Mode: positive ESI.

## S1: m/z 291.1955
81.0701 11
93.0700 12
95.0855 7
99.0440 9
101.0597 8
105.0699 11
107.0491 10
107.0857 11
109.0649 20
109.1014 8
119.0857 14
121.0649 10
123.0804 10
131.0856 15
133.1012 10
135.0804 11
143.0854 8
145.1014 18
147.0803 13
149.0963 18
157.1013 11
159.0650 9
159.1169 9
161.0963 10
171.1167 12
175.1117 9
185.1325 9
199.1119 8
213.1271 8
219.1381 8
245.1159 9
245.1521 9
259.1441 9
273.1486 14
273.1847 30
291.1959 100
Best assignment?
The ion is C18H27O3+. RT = 368 s.
Peaks: 81.0701: C6H9+; 93.0700: C7H9+; 95.0855: C7H11+; 99.0440: C5H7O2+; 101.0597: C5H9O2+; 105.0699: C8H9+; 107.0491: C7H7O+; 107.0857: C8H11+; 109.0649: C7H9O+; 109.1014: C8H13+; 119.0857: C9H11+; 121.0649: C8H9O+; 123.0804: C8H11O+; 131.0856: C10H11+; 133.1012: C10H13+; 135.0804: C9H11O+; 143.0854: C11H11+; 145.1014: C11H13+; 147.0803: C10H11O+; 149.0963: C10H13O+; 157.1013: C12H13+; 159.1169: C12H15+; 161.0963: C11H13O+; 171.1167: C13H15+; 175.1117: C12H15O+; 185.1325: C14H17+; 213.1271: C15H17O+ loss of C3H10O2; 219.1381: C14H19O2+ loss of C4H8O; 273.1847: C18H25O2+ loss of H2O; 291.1959: precursor

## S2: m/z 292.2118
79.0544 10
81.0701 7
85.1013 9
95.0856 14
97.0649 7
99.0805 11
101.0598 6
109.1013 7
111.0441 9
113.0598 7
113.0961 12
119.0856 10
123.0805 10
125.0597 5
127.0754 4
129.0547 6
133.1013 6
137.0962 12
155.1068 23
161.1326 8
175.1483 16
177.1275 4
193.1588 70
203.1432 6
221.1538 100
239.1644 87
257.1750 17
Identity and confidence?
C14H30NO5+; most likely C14H26O5 as [M+NH4]+. No structure assigned. RT = 367 s.
Peaks: 79.0544: C6H7+; 81.0701: C6H9+; 85.1013: C6H13+; 95.0856: C7H11+; 97.0649: C6H9O+; 99.0805: C6H11O+; 101.0598: C5H9O2+; 109.1013: C8H13+; 111.0441: C6H7O2+; 113.0598: C6H9O2+; 113.0961: C7H13O+; 119.0856: C9H11+; 123.0805: C8H11O+; 125.0597: C7H9O2+; 127.0754: C7H11O2+; 129.0547: C6H9O3+; 133.1013: C10H13+; 137.0962: C9H13O+; 155.1068: C9H15O2+; 161.1326: C12H17+; 175.1483: C13H19+; 177.1275: C12H17O+; 193.1588: C13H21O+ loss of CH9NO4; 203.1432: C14H19O+ loss of H11NO4; 221.1538: C14H21O2+ loss of H9NO3; 239.1644: C14H23O3+ loss of 2 H2O + NH3; 257.1750: C14H25O4+ loss of H2O + NH3

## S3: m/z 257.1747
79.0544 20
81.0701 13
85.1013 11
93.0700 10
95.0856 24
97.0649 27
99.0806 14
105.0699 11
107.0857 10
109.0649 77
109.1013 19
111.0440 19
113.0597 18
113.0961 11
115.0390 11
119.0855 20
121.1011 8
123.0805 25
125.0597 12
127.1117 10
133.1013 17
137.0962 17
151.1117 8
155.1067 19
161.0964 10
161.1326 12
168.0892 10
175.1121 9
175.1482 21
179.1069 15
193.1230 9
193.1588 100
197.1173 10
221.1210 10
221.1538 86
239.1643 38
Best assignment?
The ion is C14H25O4+. RT = 370 s.
Peaks: 79.0544: C6H7+; 81.0701: C6H9+; 85.1013: C6H13+; 93.0700: C7H9+; 95.0856: C7H11+; 97.0649: C6H9O+; 99.0806: C6H11O+; 105.0699: C8H9+; 107.0857: C8H11+; 109.0649: C7H9O+; 109.1013: C8H13+; 111.0440: C6H7O2+; 113.0597: C6H9O2+; 113.0961: C7H13O+; 115.0390: C5H7O3+; 119.0855: C9H11+; 121.1011: C9H13+; 123.0805: C8H11O+; 125.0597: C7H9O2+; 127.1117: C8H15O+; 133.1013: C10H13+; 137.0962: C9H13O+; 151.1117: C10H15O+; 155.1067: C9H15O2+; 161.0964: C11H13O+ loss of C3H12O3; 161.1326: C12H17+ loss of C2H8O4; 175.1121: C12H15O+ loss of C2H10O3; 175.1482: C13H19+ loss of CH6O4; 179.1069: C11H15O2+ loss of C3H10O2; 193.1230: C12H17O2+ loss of C2H8O2; 193.1588: C13H21O+ loss of CH2O2 + H2O; 197.1173: C11H17O3+ loss of C3H8O; 221.1538: C14H21O2+ loss of 2 H2O; 239.1643: C14H23O3+ loss of H2O

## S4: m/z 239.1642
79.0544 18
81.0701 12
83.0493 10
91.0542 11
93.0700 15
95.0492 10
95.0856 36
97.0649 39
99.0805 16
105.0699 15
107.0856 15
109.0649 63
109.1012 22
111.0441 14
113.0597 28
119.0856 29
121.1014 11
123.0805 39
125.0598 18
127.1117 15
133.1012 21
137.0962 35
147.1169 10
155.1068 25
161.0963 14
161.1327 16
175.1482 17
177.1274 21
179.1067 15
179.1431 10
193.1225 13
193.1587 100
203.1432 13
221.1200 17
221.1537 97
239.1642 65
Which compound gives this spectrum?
The ion is C14H23O3+. RT = 369 s.
Peaks: 79.0544: C6H7+; 81.0701: C6H9+; 83.0493: C5H7O+; 91.0542: C7H7+; 93.0700: C7H9+; 95.0492: C6H7O+; 95.0856: C7H11+; 97.0649: C6H9O+; 99.0805: C6H11O+; 105.0699: C8H9+; 107.0856: C8H11+; 109.0649: C7H9O+; 109.1012: C8H13+; 111.0441: C6H7O2+; 113.0597: C6H9O2+; 119.0856: C9H11+; 121.1014: C9H13+; 123.0805: C8H11O+; 125.0598: C7H9O2+; 127.1117: C8H15O+; 133.1012: C10H13+; 137.0962: C9H13O+; 147.1169: C11H15+ loss of C3H8O3; 155.1068: C9H15O2+ loss of C5H8O; 161.0963: C11H13O+ loss of C3H10O2; 161.1327: C12H17+ loss of C2H6O3; 175.1482: C13H19+ loss of CH2O2 + H2O; 177.1274: C12H17O+ loss of C2H6O2; 179.1067: C11H15O2+ loss of C3H8O; 179.1431: C12H19O+ loss of C2H4O2; 193.1225: C12H17O2+ loss of C2H6O; 193.1587: C13H21O+ loss of CH2O2; 203.1432: C14H19O+ loss of 2 H2O; 221.1537: C14H21O2+ loss of H2O; 239.1642: precursor

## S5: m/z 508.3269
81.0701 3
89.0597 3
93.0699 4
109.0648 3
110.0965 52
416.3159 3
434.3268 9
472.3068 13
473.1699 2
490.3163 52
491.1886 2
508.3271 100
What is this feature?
The ion is C28H46NO7+. RT = 371 s.
Peaks: 81.0701: C6H9+; 93.0699: C7H9+; 109.0648: C7H9O+; 110.0965: C7H12N+; 416.3159: C26H42NO3+ loss of C2H4O4; 434.3268: C26H44NO4+ loss of C2H2O3; 472.3068: C28H42NO5+ loss of 2 H2O; 490.3163: C28H44NO6+ loss of H2O; 508.3271: precursor

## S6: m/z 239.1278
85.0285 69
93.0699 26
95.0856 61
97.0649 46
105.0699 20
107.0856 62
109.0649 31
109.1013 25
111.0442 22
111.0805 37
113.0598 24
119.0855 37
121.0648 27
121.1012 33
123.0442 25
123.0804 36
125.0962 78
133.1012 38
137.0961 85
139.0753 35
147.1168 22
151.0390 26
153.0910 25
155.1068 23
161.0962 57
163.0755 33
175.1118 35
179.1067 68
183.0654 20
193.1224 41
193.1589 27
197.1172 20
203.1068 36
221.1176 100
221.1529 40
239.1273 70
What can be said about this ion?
C13H19O4+; most likely C13H18O4 as [M+H]+. No structure assigned. RT = 374 s.
Peaks: 85.0285: C4H5O2+; 93.0699: C7H9+; 95.0856: C7H11+; 97.0649: C6H9O+; 105.0699: C8H9+; 107.0856: C8H11+; 109.0649: C7H9O+; 109.1013: C8H13+; 111.0442: C6H7O2+; 111.0805: C7H11O+; 113.0598: C6H9O2+; 119.0855: C9H11+; 121.0648: C8H9O+; 121.1012: C9H13+; 123.0442: C7H7O2+; 123.0804: C8H11O+; 125.0962: C8H13O+; 133.1012: C10H13+; 137.0961: C9H13O+; 139.0753: C8H11O2+; 147.1168: C11H15+ loss of C2H4O4; 151.0390: C8H7O3+ loss of C5H12O; 153.0910: C9H13O2+ loss of C4H6O2; 155.1068: C9H15O2+ loss of C4H4O2; 161.0962: C11H13O+ loss of C2H6O3; 163.0755: C10H11O2+ loss of C3H8O2; 175.1118: C12H15O+ loss of CH2O2 + H2O; 179.1067: C11H15O2+ loss of C2H4O2; 183.0654: C9H11O4+ loss of C4H8; 193.1224: C12H17O2+ loss of CH2O2; 197.1172: C11H17O3+ loss of C2H2O; 203.1068: C13H15O2+ loss of 2 H2O; 221.1176: C13H17O3+ loss of H2O; 239.1273: precursor

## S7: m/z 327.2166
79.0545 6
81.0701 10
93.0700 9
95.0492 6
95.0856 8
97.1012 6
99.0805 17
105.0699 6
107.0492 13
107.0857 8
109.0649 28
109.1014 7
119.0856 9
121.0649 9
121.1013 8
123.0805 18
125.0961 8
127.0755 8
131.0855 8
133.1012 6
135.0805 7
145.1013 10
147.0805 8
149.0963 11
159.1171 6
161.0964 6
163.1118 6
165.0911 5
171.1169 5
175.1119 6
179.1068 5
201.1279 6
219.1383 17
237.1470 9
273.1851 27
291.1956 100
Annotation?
C18H31O5+; most likely C18H30O5 as [M+H]+. No structure assigned. RT = 369 s.
Peaks: 79.0545: C6H7+; 81.0701: C6H9+; 93.0700: C7H9+; 95.0492: C6H7O+; 95.0856: C7H11+; 97.1012: C7H13+; 99.0805: C6H11O+; 105.0699: C8H9+; 107.0492: C7H7O+; 107.0857: C8H11+; 109.0649: C7H9O+; 109.1014: C8H13+; 119.0856: C9H11+; 121.0649: C8H9O+; 121.1013: C9H13+; 123.0805: C8H11O+; 125.0961: C8H13O+; 127.0755: C7H11O2+; 131.0855: C10H11+; 133.1012: C10H13+; 135.0805: C9H11O+; 145.1013: C11H13+; 147.0805: C10H11O+; 149.0963: C10H13O+; 159.1171: C12H15+; 161.0964: C11H13O+; 163.1118: C11H15O+; 165.0911: C10H13O2+; 171.1169: C13H15+; 175.1119: C12H15O+; 179.1068: C11H15O2+; 273.1851: C18H25O2+ loss of 3 H2O; 291.1956: C18H27O3+ loss of 2 H2O

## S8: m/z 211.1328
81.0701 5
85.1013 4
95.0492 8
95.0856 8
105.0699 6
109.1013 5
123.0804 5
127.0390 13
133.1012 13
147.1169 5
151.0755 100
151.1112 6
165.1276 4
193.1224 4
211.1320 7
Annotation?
The ion is C12H19O3+. RT = 367 s.
Peaks: 81.0701: C6H9+; 85.1013: C6H13+; 95.0492: C6H7O+; 95.0856: C7H11+; 105.0699: C8H9+; 109.1013: C8H13+; 123.0804: C8H11O+ loss of C4H8O2; 127.0390: C6H7O3+ loss of C6H12; 133.1012: C10H13+ loss of C2H6O3; 147.1169: C11H15+ loss of CH2O2 + H2O; 151.0755: C9H11O2+ loss of C3H8O; 151.1112: C10H15O+ loss of C2H4O2; 165.1276: C11H17O+ loss of CH2O2; 193.1224: C12H17O2+ loss of H2O; 211.1320: precursor

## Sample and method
Source given for the study: environmental samples
Mass spectrometer: Q Exactive
Study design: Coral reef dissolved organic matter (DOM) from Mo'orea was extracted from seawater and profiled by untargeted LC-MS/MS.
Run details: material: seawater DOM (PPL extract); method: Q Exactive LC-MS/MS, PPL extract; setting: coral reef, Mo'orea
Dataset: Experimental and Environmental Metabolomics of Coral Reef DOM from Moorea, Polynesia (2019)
